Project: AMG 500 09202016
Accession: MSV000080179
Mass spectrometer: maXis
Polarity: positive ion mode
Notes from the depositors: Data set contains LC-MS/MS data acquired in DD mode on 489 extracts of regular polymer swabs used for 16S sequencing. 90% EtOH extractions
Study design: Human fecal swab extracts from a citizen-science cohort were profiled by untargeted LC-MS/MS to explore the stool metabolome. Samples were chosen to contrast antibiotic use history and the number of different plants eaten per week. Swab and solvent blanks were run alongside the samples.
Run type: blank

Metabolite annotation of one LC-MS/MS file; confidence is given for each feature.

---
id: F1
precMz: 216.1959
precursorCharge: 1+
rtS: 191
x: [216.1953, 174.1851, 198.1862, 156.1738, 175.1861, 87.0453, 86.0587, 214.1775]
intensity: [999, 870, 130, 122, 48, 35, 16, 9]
annotation: ["precursor", "C10H24NO+ (loss of C2H2O)", "C12H24NO+ (loss of H2O)", "C10H22N+ (loss of C2H4O2)", null, null, null, null]
Likely formula C12H25NO2 ([M+H]+, ion C12H26NO2+). Likely class: Carboxylic acids and derivatives. Estimated probability 1.00.
Structure candidates for C12H25NO2 [M+H]+, most likely first: CCCCCCCCN(CCO)C(C)=O (in silico), p=0.20 | not listed, p=0.80

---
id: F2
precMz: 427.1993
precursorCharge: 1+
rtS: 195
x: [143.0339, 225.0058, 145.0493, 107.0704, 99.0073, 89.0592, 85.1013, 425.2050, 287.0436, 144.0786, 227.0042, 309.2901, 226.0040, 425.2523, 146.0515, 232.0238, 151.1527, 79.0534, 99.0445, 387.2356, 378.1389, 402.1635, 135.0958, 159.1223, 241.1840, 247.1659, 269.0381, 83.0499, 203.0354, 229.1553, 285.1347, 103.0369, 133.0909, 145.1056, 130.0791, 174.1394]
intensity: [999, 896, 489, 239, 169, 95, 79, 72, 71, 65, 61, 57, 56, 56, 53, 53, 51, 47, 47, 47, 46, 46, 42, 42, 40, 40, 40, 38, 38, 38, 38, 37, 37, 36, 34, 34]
annotation: ["C6H7O4+", "C6H9O7S+", "C6H9O4+", "C4H11O3+", "C4H3O3+", "C4H9O2+", "C6H13+", null, "C8H15O9S+", null, null, null, null, null, null, null, null, "C6H7+", "C5H7O2+", null, null, null, null, null, null, null, null, null, null, null, null, null, null, null, null, null]
Likely formula C18H34O9S ([M+H]+, ion C18H35O9S+). Likely class: Fatty Acyls. Estimated probability 0.92.
Structure candidates for C18H34O9S [M+H]+, most likely first: CCCCCCCCCCOCCOCCOC(=O)CC(C(=O)O)S(=O)(=O)O (in silico), p=0.09 | CCCCCCCCCCOCCOCCOC(=O)C(CC(=O)O)S(=O)(=O)O (in silico), p=0.07 | not listed, p=0.84

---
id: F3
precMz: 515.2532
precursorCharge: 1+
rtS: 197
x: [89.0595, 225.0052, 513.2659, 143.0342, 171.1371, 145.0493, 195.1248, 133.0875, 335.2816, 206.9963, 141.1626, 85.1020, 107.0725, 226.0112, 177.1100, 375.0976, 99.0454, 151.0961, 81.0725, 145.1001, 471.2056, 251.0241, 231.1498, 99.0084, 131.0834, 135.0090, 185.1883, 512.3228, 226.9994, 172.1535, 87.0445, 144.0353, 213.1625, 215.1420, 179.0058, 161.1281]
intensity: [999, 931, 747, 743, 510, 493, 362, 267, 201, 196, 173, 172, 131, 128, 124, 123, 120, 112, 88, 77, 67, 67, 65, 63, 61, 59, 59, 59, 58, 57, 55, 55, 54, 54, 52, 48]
annotation: ["C4H9O2+", "C6H9O7S+", null, "C6H7O4+", "C10H19O2+", "C6H9O4+", null, null, null, "C6H7O6S+", "C10H21+", "C6H13+", null, null, null, null, null, "C6H15O4+", null, "C11H13+", null, null, null, "C4H3O3+", null, null, null, null, "C9H7O5S+", null, "C4H7O2+", null, "C16H21+", "C15H19O+", null, null]
Likely formula C22H42O11S ([M+H]+, ion C22H43O11S+). Likely class: Fatty Acyls. Estimated probability 0.93.
Structure candidates for C22H42O11S [M+H]+, most likely first: CCCCCCCCCCOCCOCCOCCOCCOC(=O)CC(C(=O)O)S(=O)(=O)O (in silico), p=0.11 | CCCCCCCCCCOCCOCCOCCOCCOC(=O)C(CC(=O)O)S(=O)(=O)O (in silico), p=0.05 | not listed, p=0.84

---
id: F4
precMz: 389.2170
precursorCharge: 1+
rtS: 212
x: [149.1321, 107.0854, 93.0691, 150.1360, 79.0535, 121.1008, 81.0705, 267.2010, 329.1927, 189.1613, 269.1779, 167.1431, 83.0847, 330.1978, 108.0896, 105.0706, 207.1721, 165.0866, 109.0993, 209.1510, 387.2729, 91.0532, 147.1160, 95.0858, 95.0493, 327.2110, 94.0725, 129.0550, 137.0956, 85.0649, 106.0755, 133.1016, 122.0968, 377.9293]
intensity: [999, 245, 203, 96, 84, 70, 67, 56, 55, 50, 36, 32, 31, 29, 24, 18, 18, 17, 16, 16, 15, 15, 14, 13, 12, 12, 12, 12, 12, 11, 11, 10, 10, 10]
annotation: ["C11H17+", "C8H11+", "C7H9+", null, "C6H7+", "C9H13+", "C6H9+", null, null, null, null, null, null, null, null, null, null, null, null, null, null, null, null, null, null, null, null, null, null, null, null, null, null, null]
Likely formula C19H32O8 ([M+H]+, ion C19H33O8+). Likely class: Carboxylic acids and derivatives. Estimated probability 0.98.

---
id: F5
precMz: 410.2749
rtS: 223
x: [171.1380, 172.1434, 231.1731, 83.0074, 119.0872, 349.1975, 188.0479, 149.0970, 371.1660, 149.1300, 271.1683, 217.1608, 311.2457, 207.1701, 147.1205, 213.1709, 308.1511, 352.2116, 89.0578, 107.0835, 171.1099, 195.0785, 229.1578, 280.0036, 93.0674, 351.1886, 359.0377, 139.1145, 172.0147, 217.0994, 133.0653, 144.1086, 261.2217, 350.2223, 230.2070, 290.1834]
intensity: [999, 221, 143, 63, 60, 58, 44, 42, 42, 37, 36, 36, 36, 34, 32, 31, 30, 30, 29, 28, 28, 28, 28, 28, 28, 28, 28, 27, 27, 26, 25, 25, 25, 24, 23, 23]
Unknown.

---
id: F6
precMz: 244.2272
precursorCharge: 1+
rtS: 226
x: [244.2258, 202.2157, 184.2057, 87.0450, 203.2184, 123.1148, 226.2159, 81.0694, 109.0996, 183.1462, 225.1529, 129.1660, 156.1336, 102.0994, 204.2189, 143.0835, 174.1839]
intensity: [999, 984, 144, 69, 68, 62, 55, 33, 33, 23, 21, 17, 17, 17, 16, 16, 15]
annotation: ["precursor", "C12H28NO+ (loss of C2H2O)", "C12H26N+ (loss of C2H4O2)", "C4H7O2+", null, null, "C14H28NO+ (loss of H2O)", null, null, null, null, null, null, null, null, null, null]
Likely formula C14H29NO2 ([M+H]+, ion C14H30NO2+). Likely class: Carboxylic acids and derivatives. Estimated probability 0.97.
Structure candidates for C14H29NO2 [M+H]+, most likely first: CCCCCCCCCCN(CCO)C(C)=O (in silico), p=0.21 | not listed, p=0.79

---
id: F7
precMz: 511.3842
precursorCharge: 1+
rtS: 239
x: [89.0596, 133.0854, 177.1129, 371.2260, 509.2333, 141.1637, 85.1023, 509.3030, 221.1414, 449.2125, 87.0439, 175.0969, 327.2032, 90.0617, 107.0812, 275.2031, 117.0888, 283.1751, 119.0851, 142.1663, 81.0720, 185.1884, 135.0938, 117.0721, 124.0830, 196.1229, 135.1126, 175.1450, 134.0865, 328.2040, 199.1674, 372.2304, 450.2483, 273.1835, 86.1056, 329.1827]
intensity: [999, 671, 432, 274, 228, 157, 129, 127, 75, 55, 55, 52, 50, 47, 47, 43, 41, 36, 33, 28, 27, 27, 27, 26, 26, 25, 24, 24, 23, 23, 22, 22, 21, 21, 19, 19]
annotation: ["C4H9O2+", "C6H13O3+", "C8H17O4+", "C16H35O9+", null, "C10H21+", null, null, null, null, "C4H7O2+", "C8H15O4+", null, null, null, null, null, null, null, null, null, null, null, null, null, null, null, null, null, null, null, null, null, null, null, null]
Likely formula C26H54O9 ([M+H]+, ion C26H55O9+). Likely class: Organooxygen compounds. Estimated probability 0.94.
Structure candidates for C26H54O9 [M+H]+, most likely first: CCCCCCCCCCOCCOCCOCCOCCOCCOCCOCCOCCO, p=0.30 | CC(C)CCCCCCCOCCOCCOCCOCCOCCOCCOCCOCCO, p=0.04 | CCCCCC(CCC)COCCOCCOCCOCCOCCOCCOCCOCCO, p=0.04 | not listed, p=0.62

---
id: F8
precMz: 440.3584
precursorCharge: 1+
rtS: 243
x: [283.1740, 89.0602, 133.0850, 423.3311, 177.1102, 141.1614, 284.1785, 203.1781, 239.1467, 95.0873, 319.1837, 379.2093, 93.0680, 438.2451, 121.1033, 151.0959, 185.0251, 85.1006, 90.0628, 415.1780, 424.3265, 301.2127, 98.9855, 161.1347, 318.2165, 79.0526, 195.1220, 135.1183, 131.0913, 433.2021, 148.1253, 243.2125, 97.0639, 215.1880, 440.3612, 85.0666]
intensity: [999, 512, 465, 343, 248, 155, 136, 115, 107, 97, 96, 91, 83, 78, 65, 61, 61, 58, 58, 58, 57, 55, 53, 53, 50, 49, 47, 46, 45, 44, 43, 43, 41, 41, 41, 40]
annotation: ["C12H27O7+", "C4H9O2+", "C6H13O3+", "C22H47O7+ (loss of NH3)", null, null, null, "C15H23+", null, null, null, null, null, null, null, "C6H15O4+", null, "C6H13+", null, null, "C21H46NO7+ (loss of CH4)", null, null, null, null, null, "C8H19O5+", null, null, null, null, null, "C6H9O+", null, "precursor", null]
Likely formula C22H46O7 ([M+NH4]+, ion C22H50NO7+). Likely class: Organooxygen compounds. Estimated probability 0.95.
Structure candidates for C22H46O7 [M+NH4]+, most likely first: CCCCCCCCCCOCCOCCOCCOCCOCCOCCO, p=0.20 | CCCCCCCC(C)COCCOCCOCCOCCOCCOCCO, p=0.04 | not listed, p=0.76

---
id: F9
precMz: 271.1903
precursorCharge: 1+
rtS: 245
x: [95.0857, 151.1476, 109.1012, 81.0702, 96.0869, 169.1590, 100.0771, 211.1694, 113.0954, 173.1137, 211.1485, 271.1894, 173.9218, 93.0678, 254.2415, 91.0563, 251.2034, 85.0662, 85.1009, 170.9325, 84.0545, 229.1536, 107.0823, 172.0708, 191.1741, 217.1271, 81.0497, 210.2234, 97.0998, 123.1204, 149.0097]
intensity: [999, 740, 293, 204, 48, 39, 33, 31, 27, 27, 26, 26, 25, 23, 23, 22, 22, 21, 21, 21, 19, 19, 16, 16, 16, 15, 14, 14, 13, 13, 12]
annotation: ["C7H11+", "C11H19+", "C8H13+", "C6H9+", null, null, null, null, null, null, null, "precursor", null, null, null, null, null, null, null, null, null, null, null, null, null, null, null, null, null, null, null]
Likely formula C15H26O4 ([M+H]+, ion C15H27O4+). Estimated probability 0.91.
Structure candidates for C15H26O4 [M+H]+, most likely first: [(Z)-2-acetyloxyundec-5-enyl] acetate, CCCCCC=CCCC(COC(C)=O)OC(C)=O, p=0.08 | CC(=O)OCCC1C(C)(C)CCCC1(C)OC(C)=O, p=0.04 | CCCCCC=CCC(CCOC(C)=O)OC(C)=O (in silico), p=0.03 | not listed, p=0.85

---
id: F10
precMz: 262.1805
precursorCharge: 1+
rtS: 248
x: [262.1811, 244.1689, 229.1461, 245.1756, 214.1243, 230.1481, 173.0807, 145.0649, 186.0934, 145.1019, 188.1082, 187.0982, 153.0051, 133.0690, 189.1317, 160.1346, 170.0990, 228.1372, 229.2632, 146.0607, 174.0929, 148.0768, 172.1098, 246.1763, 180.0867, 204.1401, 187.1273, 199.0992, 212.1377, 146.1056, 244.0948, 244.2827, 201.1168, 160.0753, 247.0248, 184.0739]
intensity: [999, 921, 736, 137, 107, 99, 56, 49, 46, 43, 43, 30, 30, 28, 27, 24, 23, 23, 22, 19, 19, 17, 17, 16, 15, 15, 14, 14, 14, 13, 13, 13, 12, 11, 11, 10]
annotation: ["precursor", "C16H22NO+ (loss of H2O)", "C15H19NO+•", "C16H23NO+•", null, null, null, "C10H9O+", null, "C11H13+", null, null, null, null, null, null, null, null, null, null, null, null, null, null, null, null, null, null, null, null, null, null, null, null, null, null]
Likely formula C16H23NO2 ([M+H]+, ion C16H24NO2+). Estimated probability 0.93.

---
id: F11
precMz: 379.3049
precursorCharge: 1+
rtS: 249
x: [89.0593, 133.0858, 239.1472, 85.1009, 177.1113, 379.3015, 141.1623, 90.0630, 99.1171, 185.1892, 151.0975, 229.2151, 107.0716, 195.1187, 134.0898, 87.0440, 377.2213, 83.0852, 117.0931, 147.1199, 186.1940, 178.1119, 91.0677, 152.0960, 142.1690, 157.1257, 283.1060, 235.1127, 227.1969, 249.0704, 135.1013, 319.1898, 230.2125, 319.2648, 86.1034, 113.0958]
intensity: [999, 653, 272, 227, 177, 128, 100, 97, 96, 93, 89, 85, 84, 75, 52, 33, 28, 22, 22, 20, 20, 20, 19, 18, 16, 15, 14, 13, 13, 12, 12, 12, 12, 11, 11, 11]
annotation: ["C4H9O2+", "C6H13O3+", "C10H23O6+", "C6H13+", "C8H17O4+", "precursor", null, null, "C7H15+", null, null, null, null, null, null, null, null, "C6H11+", null, null, null, null, null, null, null, null, null, null, null, null, null, null, null, null, null, null]
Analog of Laureth-5 (CCCCCCCCCCCCOCCOCCOCCOCCOCCO); mass difference -28.0313, -C2H4. (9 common, 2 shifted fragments) Formula C20H42O6, [M+H]+. Suggests C2H4 fewer (chain two carbons shorter). The formula is firmer than the structure.

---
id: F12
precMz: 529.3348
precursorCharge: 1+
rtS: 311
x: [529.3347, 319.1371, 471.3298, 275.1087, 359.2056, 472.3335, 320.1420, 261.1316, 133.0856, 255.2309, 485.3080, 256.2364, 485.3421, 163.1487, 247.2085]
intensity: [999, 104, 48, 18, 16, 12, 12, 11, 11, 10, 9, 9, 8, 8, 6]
annotation: ["precursor", null, null, "C10H20NaO7+", null, null, null, null, "C6H13O3+", "C16H31O2+", null, null, "C25H50NaO7+ (loss of CO2)", "C12H19+", null]
Likely formula C26H50O9 ([M+Na]+, ion C26H50NaO9+). Estimated probability 0.98.
Structure candidates for C26H50O9 [M+Na]+, most likely first: CCCCCCCCCCCCCC(=O)OCCOCCOCCOCCOCCOCC(=O)O (in silico), p=0.21 | not listed, p=0.79

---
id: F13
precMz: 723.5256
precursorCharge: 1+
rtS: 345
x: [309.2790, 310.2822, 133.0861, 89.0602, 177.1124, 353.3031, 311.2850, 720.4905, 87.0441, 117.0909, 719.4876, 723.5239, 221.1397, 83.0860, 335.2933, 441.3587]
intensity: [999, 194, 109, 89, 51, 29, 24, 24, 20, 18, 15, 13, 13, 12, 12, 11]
annotation: ["C20H37O2+", null, "C6H13O3+", "C4H9O2+", "C8H17O4+", null, null, null, null, null, null, "precursor", null, null, null, null]
Composition C38H75O12+; not identified further. Estimated probability 0.97.

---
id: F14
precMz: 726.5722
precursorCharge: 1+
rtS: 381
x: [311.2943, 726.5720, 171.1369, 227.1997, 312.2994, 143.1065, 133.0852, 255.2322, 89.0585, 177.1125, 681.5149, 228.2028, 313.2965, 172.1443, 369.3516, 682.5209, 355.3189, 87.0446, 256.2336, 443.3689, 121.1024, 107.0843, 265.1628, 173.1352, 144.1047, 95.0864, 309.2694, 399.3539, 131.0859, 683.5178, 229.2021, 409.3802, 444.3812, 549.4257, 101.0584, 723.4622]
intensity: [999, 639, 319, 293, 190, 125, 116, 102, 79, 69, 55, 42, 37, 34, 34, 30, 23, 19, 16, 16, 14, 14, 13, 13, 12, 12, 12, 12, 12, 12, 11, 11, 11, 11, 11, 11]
annotation: ["C20H39O2+", "precursor", "C10H19O2+", "C14H27O2+", null, "C8H15O2+", null, "C16H31O2+", null, null, "C36H73O11+ (loss of C2H7N)", null, null, null, null, null, null, null, null, null, null, null, null, null, null, null, null, null, null, null, null, null, null, null, null, null]
Likely formula C38H76O11 ([M+NH4]+, ion C38H80NO11+). Likely class: Fatty Acyls. Estimated probability 0.96.
Structure candidates for C38H76O11 [M+NH4]+, most likely first: CCCCCCCCCCCCCCCCCC(=O)OCCOCCOCCOCCOCCOCCOCCOCCOCCOCC, p=0.49 | CCCCCCCCCCCCOCCOCCOCCOCCOCCOCCOCCOCCOCCOC(=O)CCCCCCC, p=0.10 | CCCCCCCCC=CCCCCCCCCOCCOCCOCCOCCOCCOCCOCCOCCOCCOCCO, p=0.09 | CCCCCCCCCCCC(=O)OCCOCCOCCOCCOCCOCCOCCOCCOCCOCCCCCCCC, p=0.03 | not listed, p=0.29

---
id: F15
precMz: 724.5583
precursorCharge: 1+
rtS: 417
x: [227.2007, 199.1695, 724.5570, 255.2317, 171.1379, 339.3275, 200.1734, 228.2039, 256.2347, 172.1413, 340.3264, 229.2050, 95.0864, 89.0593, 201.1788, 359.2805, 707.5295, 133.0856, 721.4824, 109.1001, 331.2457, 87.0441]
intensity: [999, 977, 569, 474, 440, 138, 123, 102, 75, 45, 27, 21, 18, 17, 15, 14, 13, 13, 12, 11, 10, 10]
annotation: ["C14H27O2+", "C12H23O2+", "precursor", "C16H31O2+", "C10H19O2+", "C22H43O2+", null, null, null, null, null, null, null, null, null, null, null, null, null, null, null, null]
Likely formula C38H74O11 ([M+NH4]+, ion C38H78NO11+). Likely class: Glycerolipids. Estimated probability 0.97.
Structure candidates for C38H74O11 [M+NH4]+, most likely first: CCCCCCCCCCCC(=O)OCCOCCOCCOCCOCCOCCOCCOCCOC(=O)CCCCCCCCC, p=0.48 | CCCCCCCCCCCCCC(=O)OCCOCCOCCOCCOCCOCCOCCOCCOC(=O)CCCCCCC (in silico), p=0.06 | not listed, p=0.46

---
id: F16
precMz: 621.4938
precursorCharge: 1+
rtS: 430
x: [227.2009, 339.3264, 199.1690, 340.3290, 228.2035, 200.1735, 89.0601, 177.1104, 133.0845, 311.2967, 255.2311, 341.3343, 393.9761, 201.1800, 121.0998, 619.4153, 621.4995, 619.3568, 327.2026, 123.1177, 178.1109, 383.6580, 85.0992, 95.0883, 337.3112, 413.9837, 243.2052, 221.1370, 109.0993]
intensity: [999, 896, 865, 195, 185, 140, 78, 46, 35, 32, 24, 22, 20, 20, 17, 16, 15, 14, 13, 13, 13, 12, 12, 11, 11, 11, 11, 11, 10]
annotation: ["C14H27O2+", "C22H43O2+", "C12H23O2+", null, null, null, null, null, null, null, null, null, null, null, null, null, "precursor", null, null, null, null, null, null, null, null, null, null, null, null]
Likely formula C34H68O9 ([M+H]+, ion C34H69O9+). Likely class: Fatty Acyls. Estimated probability 0.97.
Structure candidates for C34H68O9 [M+H]+, most likely first: CCCCCCCCCCCCCCCCCCCC(=O)OCCOCCOCCOCCOCCOCCOCCO (in silico), p=0.19 | not listed, p=0.81

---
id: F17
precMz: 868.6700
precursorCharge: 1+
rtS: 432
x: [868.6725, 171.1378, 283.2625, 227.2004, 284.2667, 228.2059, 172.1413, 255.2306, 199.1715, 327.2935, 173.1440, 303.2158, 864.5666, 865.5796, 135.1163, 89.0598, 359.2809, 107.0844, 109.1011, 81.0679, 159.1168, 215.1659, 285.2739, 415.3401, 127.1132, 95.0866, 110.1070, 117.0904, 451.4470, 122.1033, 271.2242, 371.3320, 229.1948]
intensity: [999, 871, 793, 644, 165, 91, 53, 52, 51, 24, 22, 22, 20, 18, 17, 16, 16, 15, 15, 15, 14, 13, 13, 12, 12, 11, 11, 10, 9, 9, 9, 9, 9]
annotation: ["precursor", "C10H19O2+", "C18H35O2+", "C14H27O2+", null, null, null, "C16H31O2+", null, null, null, null, null, null, null, null, null, null, null, null, null, null, null, null, null, null, null, null, null, null, null, null, null]
Likely formula C46H90O13 ([M+NH4]+, ion C46H94NO13+). Likely class: Glycerolipids. Estimated probability 0.94.
Structure candidates for C46H90O13 [M+NH4]+, most likely first: CCCCCCCCCCCCCCCC(=O)OCCOCCOCCOCCOCCOCCOCCOCCOCCOCCOC(=O)CCCCCCCCC, p=0.43 | CCCCCCCCCCCCCCCCCC(=O)OCCOCCOCCOCCOCCOCCOCCOCCOCCOCCOC(=O)CCCCCCC, p=0.14 | CCCCCCCCCCCCCC(=O)OCCOCCOCCOCCOCCOCCOCCOCCOCCOCCOC(=O)CCCCCCCCCCC (in silico), p=0.07 | not listed, p=0.36

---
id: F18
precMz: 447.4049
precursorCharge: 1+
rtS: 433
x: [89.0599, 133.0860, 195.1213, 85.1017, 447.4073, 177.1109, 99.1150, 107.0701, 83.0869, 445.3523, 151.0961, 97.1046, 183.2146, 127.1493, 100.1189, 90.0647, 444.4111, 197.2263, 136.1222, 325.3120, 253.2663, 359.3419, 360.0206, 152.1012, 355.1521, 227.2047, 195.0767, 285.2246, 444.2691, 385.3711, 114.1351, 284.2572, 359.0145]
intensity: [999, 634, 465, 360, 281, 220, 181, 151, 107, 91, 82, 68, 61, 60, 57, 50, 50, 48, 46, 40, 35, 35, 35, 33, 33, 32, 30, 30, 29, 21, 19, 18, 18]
annotation: [null, null, "C8H19O5+", "C6H13+", "precursor", null, null, "C4H11O3+", null, null, "C6H15O4+", null, null, null, null, null, null, "C14H29+", null, null, null, null, null, null, null, null, null, null, null, null, null, null, null]
Likely formula C26H54O5 ([M+H]+, ion C26H55O5+). Estimated probability 0.92.
Structure candidates for C26H54O5 [M+H]+, most likely first: 2-[2-[2-(2-octadecoxyethoxy)ethoxy]ethoxy]ethanol, CCCCCCCCCCCCCCCCCCOCCOCCOCCOCCO, p=0.49 | not listed, p=0.51
